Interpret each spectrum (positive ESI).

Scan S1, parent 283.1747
89.0598:999[C4H9O2+ (piece *CCOCCO)] 133.0860:469[C6H13O3+ (piece *CCOCCOCCO)] 177.1124:92[C8H17O4+ (piece *CCOCCOCCOCCO)] 107.0704:37 265.1167:35 266.1024:24 87.0442:22[C4H7O2+] 239.1505:22
Neutral formula C12H26O7 ([M+H]+); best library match Hexaethylene glycol, SMILES OCCOCCOCCOCCOCCOCCO. Compound class: Organic oxygen compounds / Organooxygen compounds. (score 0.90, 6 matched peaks). Elutes at 2.8 min.

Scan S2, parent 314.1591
148.0606:999[C5H10NO4+ (piece *NC(CCC(=O)O)C(=O)O)] 93.0700:643[C7H9+] 121.1012:476[C9H13+] 130.0500:367[C5H8NO3+] 84.0445:246[C4H6NO+] 296.1130:177 102.0550:174[C4H8NO2+] 75.0443:125[C3H7O2+] 111.0806:85[C7H11O+] 268.1179:67 296.1497:59 250.1073:59 149.0961:58[C10H13O+] 278.1034:49 279.1225:46 206.1174:44 297.1337:40 251.0918:40 139.1118:39[C9H15O+] 297.0955:38 182.0810:36 222.1134:34 279.0862:33 233.1176:32 95.0855:32[C7H11+] 236.0915:29 208.0974:28 81.0702:28[C6H9+] 278.1400:27 161.0964:27 236.1284:26 250.1444:26 91.0543:26[C7H7+] 95.0491:25[C6H7O+] 167.1071:25[C10H15O2+ (piece *CC=C(C)CCC=C(C)C(=O)O)] 123.0804:24[C8H11O+]
Level 2: C15H23NO6 | [M+H]+ | CC(=CCCC(C)=CCNC(CCC(=O)O)C(=O)O)C(=O)O. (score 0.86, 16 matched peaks). Elutes at 3.6 min.

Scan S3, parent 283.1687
147.0806:999[C10H11O+] 173.0963:645[C12H13O+] 265.1598:379[C19H21O+ (loss of H2O)] 283.1716:274[precursor] 97.0649:264[C6H9O+] 187.1120:162[C13H15O+ (loss of C6H8O)] 123.0804:141[C8H11O+] 171.0806:139[C12H11O+] 223.1128:109[C16H15O+ (loss of C3H8O)] 161.0963:88 239.1432:80[C17H19O+ (loss of C2H4O)] 209.0968:76[C15H13O+ (loss of C4H10O)] 159.0808:75[C11H11O+] 119.0857:57[C9H11+] 109.0648:54[C7H9O+] 95.0858:52[C7H11+] 107.0855:50[C8H11+] 219.1379:44 105.0699:41[C8H9+] 135.0805:41[C9H11O+] 121.0652:40[C8H9O+] 211.1121:40[C15H15O+ (loss of C4H8O)] 197.0966:40[C14H13O+ (loss of C5H10O)] 225.1279:40[C16H17O+ (loss of C3H6O)] 93.0701:38[C7H9+] 81.0701:35[C6H9+] 145.1017:35 137.0961:35[C9H13O+] 237.1318:34 185.0965:34[C13H13O+ (loss of C6H10O)] 145.0652:34 159.1169:29 191.1064:28 133.1012:27 247.1346:26 177.1280:26
Level 3: C19H22O2 | [M+H]+ | Androsta-1, 4, 6-triene-3, 17-dione or isomer | CC12C=CC(=O)C=C1C=CC1C2CCC2(C)C(=O)CCC12. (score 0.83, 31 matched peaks). Elutes at 6.1 min.

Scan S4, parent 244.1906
226.1805:999[C13H24NO2+ (loss of H2O)] 180.1750:348[C12H22N+ (loss of CH2O2 + H2O)] 163.1480:134[C12H19+ (loss of CH7NO3)] 81.0700:126[C6H9+] 121.1015:100[C9H13+] 97.1014:94[C7H13+] 83.0856:54[C6H11+] 198.1848:52[C12H24NO+ (loss of CH2O2)] 95.0853:52[C7H11+] 107.0854:45[C8H11+] 226.0858:44 221.0757:42 181.1587:38[C12H21O+ (loss of CH5NO2)] 212.0880:37 203.1182:35 173.1333:32[C13H17+ (loss of H9NO3)] 93.0698:29 131.0857:29 111.0803:27[C7H11O+] 159.1174:27 139.9702:23 98.0672:22 168.8181:21
N-Undecanoylglycine, C13H25NO3, [M+H]+, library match (level 2). SMILES CCCCCCCCCCC(=O)NCC(=O)O Chain isomers are possible. Class: Carboxylic acids and derivatives. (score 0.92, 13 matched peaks). Elutes at 7.4 min.

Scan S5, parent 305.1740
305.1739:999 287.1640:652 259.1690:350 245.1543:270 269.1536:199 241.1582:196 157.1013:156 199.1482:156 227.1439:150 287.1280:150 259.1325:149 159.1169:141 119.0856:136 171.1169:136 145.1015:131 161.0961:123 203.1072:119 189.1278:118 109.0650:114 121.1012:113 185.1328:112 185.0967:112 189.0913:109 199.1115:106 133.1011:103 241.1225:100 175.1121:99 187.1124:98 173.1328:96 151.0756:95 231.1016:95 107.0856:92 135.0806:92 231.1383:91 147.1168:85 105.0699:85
Unassigned. Elutes at 7.6 min.

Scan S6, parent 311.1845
209.1174:999[C13H16NNa+•] 237.1123:752[C14H16NNaO+•] 255.1227:137[C14H18NNaO2+•] 153.0547:93 293.1747:67 191.1067:50[C12H15O2+] 311.1846:45[precursor] 111.0441:44[C6H7O2+] 181.0496:43 181.1224:30[C11H17O2+]
[M+Na]+ of pranolium (C18H26NO2); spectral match. CC(C)[N+](C)(C)CC(O)COc1cccc2ccccc12. Class: Naphthalenes. Elutes at 9.2 min.

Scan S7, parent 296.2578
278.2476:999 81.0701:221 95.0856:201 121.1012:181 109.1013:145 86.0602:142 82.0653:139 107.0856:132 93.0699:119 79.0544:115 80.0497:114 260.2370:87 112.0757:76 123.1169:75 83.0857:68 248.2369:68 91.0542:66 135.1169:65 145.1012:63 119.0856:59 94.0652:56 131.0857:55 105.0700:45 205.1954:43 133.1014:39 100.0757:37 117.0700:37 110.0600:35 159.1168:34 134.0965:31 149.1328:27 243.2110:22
Unknown. Elutes at 9.5 min.

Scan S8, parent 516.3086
184.0735:999[C5H15NO4P+] 104.1070:794[C5H14NO+] 86.0966:220[C5H12N+] 516.3143:177[precursor] 124.9998:83[C2H6O4P+] 498.2970:66[C26H45NO6P+ (loss of H2O)]
[M+H]+ of LPC 18:4, C26H46NO7P (rule-based lipid annotation). Elutes at 9.5 min.

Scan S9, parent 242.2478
242.2479:999[precursor] 95.0856:143[C7H11+] 81.0701:102[C6H9+] 109.1012:57[C8H13+] 83.0858:51[C6H11+] 85.1013:42 224.2374:40[C15H30N+ (loss of H2O)] 97.1011:31[C7H13+] 123.1168:16[C9H15+] 111.1168:12[C8H15+] 177.9801:6
Level 3: C15H31NO | [M+H]+ | CCCCCCCCCCCCCC(=O)CN or isomer Chain, branch and double-bond positions are not determined. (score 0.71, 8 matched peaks). Elutes at 9.8 min.

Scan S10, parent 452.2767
311.2573:999[C19H35O3+] 121.1012:105[C9H13+] 81.0703:103[C6H9+] 280.2634:62[C18H34NO+] 135.1163:53[C10H15+] 411.2129:50 155.0109:41[C3H8O5P+] 95.0856:36 401.9052:32 83.0859:31 109.1017:31 305.1909:30 89.0594:30 257.8751:29 109.9782:27 194.1781:27 80.9713:27 85.0653:26 167.9019:26 159.9191:26
[M+H]+ of LPE 16:1, C21H42NO7P (rule-based lipid annotation). The chain is known only by its carbons and double bonds. Elutes at 9.8 min.

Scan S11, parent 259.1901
147.0654:999[C6H11O4+] 129.0546:580[C6H9O3+] 101.0598:500[C5H9O2+] 111.0441:339[C6H7O2+] 241.1595:113 83.0492:103[C5H7O+] 171.1169:102 199.1487:62 173.1330:55 185.1331:53 185.0971:44 203.1072:42 157.1015:42 119.0848:36 213.1635:36 143.0860:35 199.1119:34 105.0701:34 217.1225:33 241.1223:33 95.0859:33 159.1169:32 154.0568:31 121.1012:30 133.1012:29 111.0806:28 156.0940:28 254.2041:26 132.0975:24 154.8573:24 183.1903:23
Tentative: dibutyladipate (C14H26O4, [M+H]+), CCCCOC(=O)CCCCC(=O)OCCCC, or a close isomer. Belongs to Fatty Acyls. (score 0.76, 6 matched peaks). Elutes at 10.1 min.

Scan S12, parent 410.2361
126.0220:999[C2H8NO3S+] 410.2360:519[precursor] 285.2209:255[C20H29O+] 267.2104:233[C20H27+] 392.2921:146 369.2050:144 201.1636:143[C15H21+] 135.1167:139[C10H15+] 95.0856:125[C7H11+] 133.1011:117[C10H13+] 121.1009:111[C9H13+] 105.0700:71[C8H9+] 159.1177:71[C12H15+] 145.1015:67 93.0699:61[C7H9+] 131.0858:61[C10H11+] 81.0700:60[C6H9+] 187.1487:59[C14H19+] 119.0850:58[C9H11+] 107.0854:58[C8H11+] 161.1327:54[C12H17+] 173.1323:53[C13H17+] 91.0547:52[C7H7+] 175.1479:52[C13H19+] 109.1014:51[C8H13+] 183.1173:45[C14H15+] 117.0698:42[C9H9+] 185.1310:41 369.1499:41 147.1163:40[C11H15+] 163.1481:40[C12H19+] 157.1027:39 171.1171:36[C13H15+] 89.0601:36 243.2094:35 191.1421:34
Tentative: FA 20:5 amide of taurine (C22H35NO4S, [M+H]+). Compound class: N-acyl amide. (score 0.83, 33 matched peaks). Elutes at 10.1 min.

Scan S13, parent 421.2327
421.2330:999[precursor] 321.1438:273[C12H27NaO6P+] 146.9819:267[C2H5NaO4P+] 221.0552:95[C6H15NaO5P+] 203.0446:53[C6H13NaO4P+] 141.0887:15[C6H14NaO2+] 120.9664:6 241.1774:6
C18H39O7P, seen as [M+Na]+. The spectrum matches Tri(butoxyethyl)phosphate, CCCCOCCOP(=O)(OCCOCCCC)OCCOCCCC (MSI level 2). Class: Organic acids and derivatives > Organic phosphoric acids and derivatives. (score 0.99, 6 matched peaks). Elutes at 10.4 min.

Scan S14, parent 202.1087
161.0824:999[C8H9N4+ (loss of C2H3N)] 202.1086:203[precursor] 179.0931:167 120.0558:161[C6H6N3+ (loss of C4H6N2)] 93.0447:55[C5H5N2+] 79.0294:41[C4H3N2+] 134.0713:32 121.0635:25
[M+H-H2O]+ of Zeatin (C10H13N5O); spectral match. CC(=CCNc1ncnc2[nH]cnc12)CO. Compound class: Organoheterocyclic compounds / Imidazopyrimidines. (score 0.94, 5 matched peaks). Elutes at 11.8 min.

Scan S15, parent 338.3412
338.3417:999[precursor] 97.1012:715[C7H13+] 83.0857:697[C6H11+] 95.0856:452[C7H11+] 321.3153:414[C22H41O+ (loss of NH3)] 303.3039:363[C22H39+ (loss of H2O + NH3)] 81.0701:359[C6H9+] 111.1168:341[C8H15+] 135.1170:328[C10H15+] 109.1012:314[C8H13+] 121.1012:298[C9H13+] 149.1326:248[C11H17+] 114.0914:241[C6H12NO+] 100.0756:214[C5H10NO+] 107.0855:213[C8H11+] 97.0649:204[C6H9O+] 111.0806:187[C7H11O+] 85.1013:173[C6H13+] 93.0699:168[C7H9+] 123.1169:156[C9H15+] 128.1070:152[C7H14NO+] 163.1484:147[C12H19+] 125.0960:139[C8H13O+] 139.1119:115[C9H15O+] 86.0601:113[C4H8NO+] 142.1230:98[C8H16NO+] 137.1324:81[C10H17+] 125.1329:80[C9H17+] 153.1280:76[C10H17O+] 177.1637:67[C13H21+] 198.1854:59[C12H24NO+] 156.1382:54[C9H18NO+] 79.0544:52 191.1796:51 226.2171:50[C14H28NO+] 170.1545:49[C10H20NO+]
Lipid FA 22:1 amide (C22H43NO, [M+H]+), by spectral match. Belongs to fatty acid amide. Elutes at 12.4 min.

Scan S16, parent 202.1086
161.0824:999[C8H9N4+ (loss of C2H3N)] 120.0557:174[C6H6N3+ (loss of C4H6N2)] 202.1089:143[precursor] 179.0927:132 93.0448:60[C5H5N2+] 121.0636:47 79.0292:39[C4H3N2+] 134.0715:23 119.0606:23
[M+H-H2O]+ of Zeatin (C10H13N5O); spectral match. CC(=CCNc1ncnc2[nH]cnc12)CO. Belongs to Imidazopyrimidines. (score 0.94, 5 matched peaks). Elutes at 12.4 min.

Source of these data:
Source given for the study: environmental samples
Mass spectrometer: Q Exactive
Material: seawater dissolved organic matter
Extract: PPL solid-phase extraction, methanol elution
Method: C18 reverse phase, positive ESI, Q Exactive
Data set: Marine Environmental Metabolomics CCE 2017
